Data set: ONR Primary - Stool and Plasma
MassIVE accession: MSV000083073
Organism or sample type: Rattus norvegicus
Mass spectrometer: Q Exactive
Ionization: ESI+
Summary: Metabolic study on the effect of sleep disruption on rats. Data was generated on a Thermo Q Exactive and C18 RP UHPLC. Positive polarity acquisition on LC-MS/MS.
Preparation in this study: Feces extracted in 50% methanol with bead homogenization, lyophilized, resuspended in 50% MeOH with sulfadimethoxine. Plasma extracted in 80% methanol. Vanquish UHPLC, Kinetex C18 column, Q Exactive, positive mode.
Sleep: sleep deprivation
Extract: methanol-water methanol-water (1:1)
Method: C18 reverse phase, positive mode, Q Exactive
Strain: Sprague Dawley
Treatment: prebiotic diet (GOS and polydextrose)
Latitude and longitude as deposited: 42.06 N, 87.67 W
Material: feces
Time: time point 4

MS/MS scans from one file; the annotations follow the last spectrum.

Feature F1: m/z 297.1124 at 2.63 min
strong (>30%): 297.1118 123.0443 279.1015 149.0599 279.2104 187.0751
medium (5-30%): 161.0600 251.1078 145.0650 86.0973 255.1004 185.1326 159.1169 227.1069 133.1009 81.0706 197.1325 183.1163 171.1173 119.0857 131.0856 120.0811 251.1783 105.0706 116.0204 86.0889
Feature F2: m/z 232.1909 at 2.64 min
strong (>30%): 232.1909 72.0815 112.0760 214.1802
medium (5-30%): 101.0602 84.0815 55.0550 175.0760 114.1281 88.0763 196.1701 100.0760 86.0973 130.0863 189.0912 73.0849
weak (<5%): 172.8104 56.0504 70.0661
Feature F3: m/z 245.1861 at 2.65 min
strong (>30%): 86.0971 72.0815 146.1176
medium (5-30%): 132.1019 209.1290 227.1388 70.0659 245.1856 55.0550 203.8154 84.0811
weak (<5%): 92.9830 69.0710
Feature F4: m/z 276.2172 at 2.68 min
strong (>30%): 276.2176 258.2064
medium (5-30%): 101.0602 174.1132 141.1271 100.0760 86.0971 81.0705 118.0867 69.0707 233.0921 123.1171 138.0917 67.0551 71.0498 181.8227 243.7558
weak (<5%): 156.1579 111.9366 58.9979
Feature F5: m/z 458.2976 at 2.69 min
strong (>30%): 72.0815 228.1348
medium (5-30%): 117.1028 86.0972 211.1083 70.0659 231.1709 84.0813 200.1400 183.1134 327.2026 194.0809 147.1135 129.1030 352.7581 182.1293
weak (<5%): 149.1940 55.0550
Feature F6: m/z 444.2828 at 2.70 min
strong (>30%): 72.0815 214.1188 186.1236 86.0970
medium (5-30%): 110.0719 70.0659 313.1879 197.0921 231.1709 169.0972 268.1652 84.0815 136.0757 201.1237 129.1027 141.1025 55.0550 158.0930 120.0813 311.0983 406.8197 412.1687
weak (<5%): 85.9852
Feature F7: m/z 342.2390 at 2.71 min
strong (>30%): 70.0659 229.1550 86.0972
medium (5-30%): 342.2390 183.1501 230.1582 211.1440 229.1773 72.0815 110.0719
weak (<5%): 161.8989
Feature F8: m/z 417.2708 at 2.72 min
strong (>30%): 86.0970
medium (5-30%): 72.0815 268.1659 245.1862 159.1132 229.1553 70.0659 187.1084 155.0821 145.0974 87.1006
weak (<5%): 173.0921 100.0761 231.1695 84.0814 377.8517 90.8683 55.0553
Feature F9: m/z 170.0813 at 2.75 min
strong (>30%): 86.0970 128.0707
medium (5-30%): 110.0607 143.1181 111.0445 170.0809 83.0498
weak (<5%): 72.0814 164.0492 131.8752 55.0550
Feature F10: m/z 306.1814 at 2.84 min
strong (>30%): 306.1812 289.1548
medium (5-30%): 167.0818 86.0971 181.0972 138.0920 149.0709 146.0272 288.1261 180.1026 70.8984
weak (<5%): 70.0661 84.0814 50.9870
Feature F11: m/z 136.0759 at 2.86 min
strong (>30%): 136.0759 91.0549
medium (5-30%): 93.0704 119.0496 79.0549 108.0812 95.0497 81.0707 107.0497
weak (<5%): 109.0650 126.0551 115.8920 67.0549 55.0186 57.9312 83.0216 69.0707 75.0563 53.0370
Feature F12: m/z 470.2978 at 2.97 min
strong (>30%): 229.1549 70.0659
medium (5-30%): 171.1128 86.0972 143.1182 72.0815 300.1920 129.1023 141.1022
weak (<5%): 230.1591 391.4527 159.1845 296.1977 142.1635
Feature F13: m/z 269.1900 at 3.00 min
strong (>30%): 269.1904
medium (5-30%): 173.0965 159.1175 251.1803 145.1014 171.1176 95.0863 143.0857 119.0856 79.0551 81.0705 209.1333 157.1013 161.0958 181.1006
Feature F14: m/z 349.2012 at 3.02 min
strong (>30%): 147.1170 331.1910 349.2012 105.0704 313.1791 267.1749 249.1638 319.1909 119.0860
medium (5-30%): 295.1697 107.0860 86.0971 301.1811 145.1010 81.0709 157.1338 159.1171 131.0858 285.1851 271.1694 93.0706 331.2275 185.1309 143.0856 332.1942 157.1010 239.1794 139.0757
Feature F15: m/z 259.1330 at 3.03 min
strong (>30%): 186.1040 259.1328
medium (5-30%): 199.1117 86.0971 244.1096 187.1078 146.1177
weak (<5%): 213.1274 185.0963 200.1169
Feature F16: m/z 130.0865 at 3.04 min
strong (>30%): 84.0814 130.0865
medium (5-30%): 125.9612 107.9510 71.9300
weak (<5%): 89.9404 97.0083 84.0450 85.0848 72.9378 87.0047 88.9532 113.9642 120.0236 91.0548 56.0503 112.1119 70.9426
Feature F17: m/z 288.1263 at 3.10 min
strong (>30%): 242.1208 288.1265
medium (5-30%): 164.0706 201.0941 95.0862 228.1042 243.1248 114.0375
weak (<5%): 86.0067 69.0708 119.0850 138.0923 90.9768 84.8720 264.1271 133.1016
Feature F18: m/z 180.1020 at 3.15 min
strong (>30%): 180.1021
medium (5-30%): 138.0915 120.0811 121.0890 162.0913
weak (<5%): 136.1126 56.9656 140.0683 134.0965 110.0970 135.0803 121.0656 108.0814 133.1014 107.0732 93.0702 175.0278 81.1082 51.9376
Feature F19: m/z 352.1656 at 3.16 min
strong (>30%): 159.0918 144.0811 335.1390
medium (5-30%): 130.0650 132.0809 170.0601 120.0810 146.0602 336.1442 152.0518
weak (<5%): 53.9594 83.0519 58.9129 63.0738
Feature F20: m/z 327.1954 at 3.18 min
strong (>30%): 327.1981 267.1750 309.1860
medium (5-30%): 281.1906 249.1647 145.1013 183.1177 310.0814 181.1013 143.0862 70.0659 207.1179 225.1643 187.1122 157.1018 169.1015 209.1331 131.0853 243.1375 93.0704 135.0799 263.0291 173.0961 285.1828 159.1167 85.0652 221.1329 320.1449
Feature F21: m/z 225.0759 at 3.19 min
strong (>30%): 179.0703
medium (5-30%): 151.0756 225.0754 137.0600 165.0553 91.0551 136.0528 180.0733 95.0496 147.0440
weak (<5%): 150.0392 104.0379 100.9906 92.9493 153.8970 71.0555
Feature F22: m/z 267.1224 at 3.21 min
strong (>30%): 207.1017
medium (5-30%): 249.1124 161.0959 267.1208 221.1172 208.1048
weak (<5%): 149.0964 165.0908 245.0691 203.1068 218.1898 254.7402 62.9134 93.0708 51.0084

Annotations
F1 (297.1124): Precursor ion composition C18H17O4+; no structure assigned.
Peak formulas, by exact mass: m/z 297.1118 C18H17O4+ precursor; m/z 279.1015 C18H15O3+ (loss of H2O); m/z 251.1078 C17H15O2+ (loss of CH2O2); m/z 227.1069 C15H15O2+ (loss of C3H2O2); m/z 197.1325 C15H17+ (loss of C3O4); m/z 187.0751 C12H11O2+; m/z 183.1163 C14H15+; m/z 161.0600 C10H9O2+; m/z 149.0599 C9H9O2+; m/z 145.0650 C10H9O+; m/z 133.1009 C10H13+; m/z 131.0856 C10H11+; m/z 123.0443 C7H7O2+; m/z 119.0857 C9H11+; m/z 105.0706 C8H9+; m/z 81.0706 C6H9+
F2 (232.1909): C12H26NO3+; most likely C12H25NO3 as [M+H]+. No structure assigned.
Peak formulas, by exact mass: m/z 232.1909 C12H26NO3+ precursor; m/z 214.1802 C12H24NO2+ (loss of H2O); m/z 196.1701 C12H22NO+ (loss of 2 H2O); m/z 130.0863 C6H12NO2+; m/z 114.1281 C7H16N+; m/z 112.0760 C6H10NO+; m/z 101.0602 C5H9O2+; m/z 100.0760 C5H10NO+; m/z 88.0763 C4H10NO+; m/z 86.0973 C5H12N+; m/z 84.0815 C5H10N+; m/z 72.0815 C4H10N+; m/z 70.0661 C4H8N+; m/z 56.0504 C3H6N+; m/z 55.0550 C4H7+
F3 (245.1861): C12H25N2O3+; most likely C12H24N2O3 as [M+H]+. No structure assigned.
Peak formulas, by exact mass: m/z 245.1856 C12H25N2O3+ precursor; m/z 146.1176 C7H16NO2+ (loss of C5H9NO); m/z 132.1019 C6H14NO2+; m/z 86.0971 C5H12N+; m/z 84.0811 C5H10N+; m/z 72.0815 C4H10N+; m/z 70.0659 C4H8N+; m/z 55.0550 C4H7+
F4 (276.2172): C14H30NO4+; most likely C14H29NO4 as [M+H]+. No structure assigned.
Peak formulas, by exact mass: m/z 276.2176 C14H30NO4+ precursor; m/z 258.2064 C14H28NO3+ (loss of H2O); m/z 174.1132 C8H16NO3+; m/z 141.1271 C9H17O+; m/z 138.0917 C8H12NO+; m/z 123.1171 C9H15+; m/z 118.0867 C5H12NO2+; m/z 101.0602 C5H9O2+; m/z 100.0760 C5H10NO+; m/z 86.0971 C5H12N+; m/z 81.0705 C6H9+; m/z 71.0498 C4H7O+; m/z 69.0707 C5H9+; m/z 67.0551 C5H7+
F5 (458.2976): C21H40N5O6+; most likely C21H39N5O6 as [M+H]+. No structure assigned.
Structure candidates for C21H39N5O6 [M+H]+, most likely first: CC(C)CC(NC(=O)C(NC(=O)C(CCC(N)=O)NC(=O)C(N)C(C)C)C(C)C)C(=O)O (in silico): 0.07; CCC(C)C(NC(=O)C(NC(=O)C(CCC(N)=O)NC(=O)C(N)C(C)C)C(C)C)C(=O)O (in silico): 0.03; not listed: 0.90
Peak formulas, by exact mass: m/z 327.2026 C15H27N4O4+; m/z 231.1709 C11H23N2O3+; m/z 228.1348 C10H18N3O3+; m/z 211.1083 C10H15N2O3+; m/z 200.1400 C9H18N3O2+; m/z 194.0809 C10H12NO3+; m/z 183.1134 C9H15N2O2+; m/z 182.1293 C9H16N3O+; m/z 147.1135 C6H15N2O2+; m/z 129.1030 C6H13N2O+; m/z 117.1028 C5H13N2O+; m/z 86.0972 C5H12N+; m/z 84.0813 C5H10N+; m/z 72.0815 C4H10N+; m/z 70.0659 C4H8N+
F6 (444.2828): C20H38N5O6+; most likely C20H37N5O6 as [M+H]+. No structure assigned.
Peak formulas, by exact mass: m/z 313.1879 C14H25N4O4+; m/z 268.1652 C13H22N3O3+; m/z 231.1709 C11H23N2O3+; m/z 214.1188 C9H16N3O3+; m/z 201.1237 C9H17N2O3+; m/z 197.0921 C9H13N2O3+; m/z 186.1236 C8H16N3O2+; m/z 169.0972 C8H13N2O2+; m/z 158.0930 C6H12N3O2+; m/z 141.1025 C7H13N2O+; m/z 136.0757 C8H10NO+; m/z 129.1027 C6H13N2O+; m/z 120.0813 C8H10N+; m/z 110.0719 C5H8N3+; m/z 86.0970 C5H12N+; m/z 84.0815 C5H10N+; m/z 72.0815 C4H10N+; m/z 70.0659 C4H8N+; m/z 55.0550 C4H7+
F7 (342.2390): Level 2: diprotin A | C17H31N3O4 | [M+H]+ | CCC(C)C(N)C(=O)N1CCCC1C(=O)NC(C(=O)O)C(C)CC A positional isomer or stereoisomer could give the same spectrum.
Peak formulas, by exact mass: m/z 342.2390 C17H32N3O4+ precursor; m/z 229.1550 C11H21N2O3+; m/z 211.1440 C11H19N2O2+; m/z 183.1501 C10H19N2O+; m/z 86.0972 C5H12N+; m/z 72.0815 C4H10N+; m/z 70.0659 C4H8N+
F8 (417.2708): C19H37N4O6+; most likely C19H36N4O6 as [M+H]+. No structure assigned.
Structure candidates for C19H36N4O6 [M+H]+, most likely first: CCC(C)C(NC(=O)C(CC(C)C)NC(=O)C(NC(=O)C(C)N)C(C)O)C(=O)O (in silico): 0.07; CCC(C)C(NC(=O)C(NC(=O)C(C)N)C(C)O)C(=O)NC(CC(C)C)C(=O)O (in silico): 0.04; CCC(C)C(NC(=O)C(NC(=O)C(NC(=O)C(C)N)C(C)O)C(C)CC)C(=O)O (in silico): 0.03; not listed: 0.86
Peak formulas, by exact mass: m/z 268.1659 C13H22N3O3+; m/z 245.1862 C12H25N2O3+; m/z 229.1553 C11H21N2O3+; m/z 187.1084 C8H15N2O3+; m/z 173.0921 C7H13N2O3+; m/z 159.1132 C7H15N2O2+; m/z 155.0821 C7H11N2O2+; m/z 145.0974 C6H13N2O2+; m/z 86.0970 C5H12N+; m/z 72.0815 C4H10N+; m/z 70.0659 C4H8N+
F9 (170.0813): The ion is C8H12NO3+.
Peak formulas, by exact mass: m/z 170.0809 C8H12NO3+ precursor; m/z 128.0707 C6H10NO2+ (loss of C2H2O); m/z 111.0445 C6H7O2+ (loss of C2H5NO); m/z 110.0607 C6H8NO+ (loss of C2H4O2); m/z 86.0970 C5H12N+ (loss of C3O3); m/z 83.0498 C5H7O+ (loss of C3H5NO2); m/z 72.0814 C4H10N+ (loss of C4H2O3)
F10 (306.1814): Tentative composition C16H24N3O3+.
Peak formulas, by exact mass: m/z 306.1812 C16H24N3O3+ precursor; m/z 289.1548 C16H21N2O3+ (loss of NH3); m/z 181.0972 C9H13N2O2+; m/z 180.1026 C10H14NO2+; m/z 167.0818 C8H11N2O2+; m/z 149.0709 C8H9N2O+; m/z 138.0920 C8H12NO+; m/z 86.0971 C5H12N+; m/z 84.0814 C5H10N+; m/z 70.0661 C4H8N+
F11 (136.0759): The ion is C8H10NO+.
Peak formulas, by exact mass: m/z 136.0759 C8H10NO+ precursor; m/z 119.0496 C8H7O+ (loss of NH3); m/z 109.0650 C7H9O+ (loss of HCN); m/z 108.0812 C7H10N+ (loss of CO); m/z 107.0497 C7H7O+ (loss of CH3N); m/z 95.0497 C6H7O+ (loss of C2H3N); m/z 93.0704 C7H9+ (loss of HNCO); m/z 91.0549 C7H7+ (loss of CH3NO); m/z 81.0707 C6H9+ (loss of C2HNO); m/z 79.0549 C6H7+ (loss of C2H3NO); m/z 69.0707 C5H9+ (loss of C3HNO); m/z 67.0549 C5H7+ (loss of C3H3NO); m/z 55.0186 C3H3O+ (loss of C5H7N)
F12 (470.2978): C22H40N5O6+; most likely C22H39N5O6 as [M+H]+. No structure assigned.
Peak formulas, by exact mass: m/z 300.1920 C14H26N3O4+; m/z 296.1977 C15H26N3O3+; m/z 229.1549 C11H21N2O3+; m/z 171.1128 C8H15N2O2+; m/z 143.1182 C7H15N2O+; m/z 141.1022 C7H13N2O+; m/z 129.1023 C6H13N2O+; m/z 86.0972 C5H12N+; m/z 72.0815 C4H10N+; m/z 70.0659 C4H8N+
F13 (269.1900): The ion is C19H25O+.
Peak formulas, by exact mass: m/z 269.1904 C19H25O+ precursor; m/z 251.1803 C19H23+ (loss of H2O); m/z 209.1333 C16H17+ (loss of C3H8O); m/z 181.1006 C14H13+ (loss of C5H12O); m/z 173.0965 C12H13O+ (loss of C7H12); m/z 171.1176 C13H15+ (loss of C6H10O); m/z 161.0958 C11H13O+; m/z 159.1175 C12H15+; m/z 157.1013 C12H13+; m/z 145.1014 C11H13+; m/z 143.0857 C11H11+; m/z 119.0856 C9H11+; m/z 95.0863 C7H11+; m/z 81.0705 C6H9+; m/z 79.0551 C6H7+
F14 (349.2012): Precursor ion composition C20H29O5+; no structure assigned.
Peak formulas, by exact mass: m/z 349.2012 C20H29O5+ precursor; m/z 331.1910 C20H27O4+ (loss of H2O); m/z 319.1909 C19H27O4+ (loss of CH2O); m/z 301.1811 C19H25O3+ (loss of CH4O2); m/z 295.1697 C20H23O2+ (loss of 3 H2O); m/z 285.1851 C19H25O2+ (loss of CH2O2 + H2O); m/z 271.1694 C18H23O2+ (loss of C2H6O3); m/z 267.1749 C19H23O+ (loss of CH6O4); m/z 249.1638 C19H21+; m/z 239.1794 C18H23+; m/z 159.1171 C12H15+; m/z 157.1010 C12H13+; m/z 147.1170 C11H15+; m/z 145.1010 C11H13+; m/z 143.0856 C11H11+; m/z 139.0757 C8H11O2+; m/z 131.0858 C10H11+; m/z 119.0860 C9H11+; m/z 107.0860 C8H11+; m/z 105.0704 C8H9+; m/z 93.0706 C7H9+; m/z 81.0709 C6H9+
F15 (259.1330): Precursor ion composition C16H19O3+; no structure assigned.
Peak formulas, by exact mass: m/z 259.1328 C16H19O3+ precursor; m/z 244.1096 C15H16O3+•; m/z 199.1117 C14H15O+ (loss of C2H4O2); m/z 186.1040 C13H14O+•
F16 (130.0865): The ion is C6H12NO2+. May be an in-source fragment.
Peak formulas, by exact mass: m/z 130.0865 C6H12NO2+ precursor; m/z 84.0814 C5H10N+ (loss of CH2O2)
F17 (288.1263): The ion is C13H22NO4S+.
Peak formulas, by exact mass: m/z 288.1265 C13H22NO4S+ precursor; m/z 242.1208 C12H20NO2S+ (loss of CH2O2); m/z 201.0941 C10H17O2S+ (loss of C3H5NO2); m/z 164.0706 C9H10NO2+; m/z 114.0375 C5H8NS+; m/z 95.0862 C7H11+; m/z 86.0067 C3H4NS+; m/z 69.0708 C5H9+
F18 (180.1020): The ion is C10H14NO2+.
Peak formulas, by exact mass: m/z 180.1021 C10H14NO2+ precursor; m/z 162.0913 C10H12NO+ (loss of H2O); m/z 138.0915 C8H12NO+ (loss of C2H2O); m/z 136.1126 C9H14N+ (loss of CO2); m/z 135.0803 C9H11O+ (loss of CH3NO); m/z 134.0965 C9H12N+ (loss of CH2O2); m/z 121.0890 C8H11N+•; m/z 121.0656 C8H9O+ (loss of C2H5NO); m/z 120.0811 C8H10N+ (loss of C2H4O2); m/z 110.0970 C7H12N+ (loss of C3H2O2); m/z 108.0814 C7H10N+ (loss of C3H4O2); m/z 93.0702 C7H9+ (loss of C3H5NO2)
F19 (352.1656): Neutral formula C20H21N3O3 ([M+H]+); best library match Trp-Phe, SMILES c12ccccc1c(CC(N)C(=O)NC(Cc1ccccc1)C(=O)O)c[nH]2.
Peak formulas, by exact mass: m/z 335.1390 C20H19N2O3+ (loss of NH3); m/z 170.0601 C11H8NO+; m/z 159.0918 C10H11N2+ tryptophan immonium; m/z 146.0602 C9H8NO+; m/z 144.0811 C10H10N+; m/z 132.0809 C9H10N+ (*Cc1c[nH]c2ccccc12); m/z 130.0650 C9H8N+ indolylmethyl (quinolinium); m/z 120.0810 C8H10N+ phenylalanine immonium
F20 (327.1954): Level 4: C21H27O3+.
Peak formulas, by exact mass: m/z 327.1981 C21H27O3+ precursor; m/z 309.1860 C21H25O2+ (loss of H2O); m/z 281.1906 C20H25O+ (loss of CH2O2); m/z 267.1750 C19H23O+ (loss of C2H4O2); m/z 249.1647 C19H21+ (loss of C2H6O3); m/z 225.1643 C17H21+; m/z 221.1329 C17H17+; m/z 209.1331 C16H17+; m/z 207.1179 C16H15+; m/z 187.1122 C13H15O+; m/z 183.1177 C14H15+; m/z 181.1013 C14H13+; m/z 173.0961 C12H13O+; m/z 169.1015 C13H13+; m/z 159.1167 C12H15+; m/z 157.1018 C12H13+; m/z 145.1013 C11H13+; m/z 143.0862 C11H11+; m/z 135.0799 C9H11O+; m/z 131.0853 C10H11+; m/z 93.0704 C7H9+; m/z 85.0652 C5H9O+
F21 (225.0759): C11H13O5+; most likely C11H12O5 as [M+H]+. No structure assigned.
Peak formulas, by exact mass: m/z 225.0754 C11H13O5+ precursor; m/z 179.0703 C10H11O3+ (loss of CH2O2); m/z 165.0553 C9H9O3+ (loss of C2H4O2); m/z 151.0756 C9H11O2+ (loss of C2H2O3); m/z 147.0440 C9H7O2+ (loss of C2H6O3); m/z 137.0600 C8H9O2+ (loss of C3H4O3); m/z 95.0496 C6H7O+; m/z 91.0551 C7H7+
F22 (267.1224): C14H19O5+; most likely C14H18O5 as [M+H]+. No structure assigned.
Structure candidates for C14H18O5 [M+H]+, most likely first: Cc1c(C=CCCC(=O)O)oc(CCC(=O)O)c1C (in silico): 0.17; not listed: 0.83
Peak formulas, by exact mass: m/z 267.1208 C14H19O5+ precursor; m/z 249.1124 C14H17O4+ (loss of H2O); m/z 221.1172 C13H17O3+ (loss of CH2O2); m/z 207.1017 C12H15O3+ (loss of C2H4O2); m/z 161.0959 C11H13O+; m/z 149.0964 C10H13O+
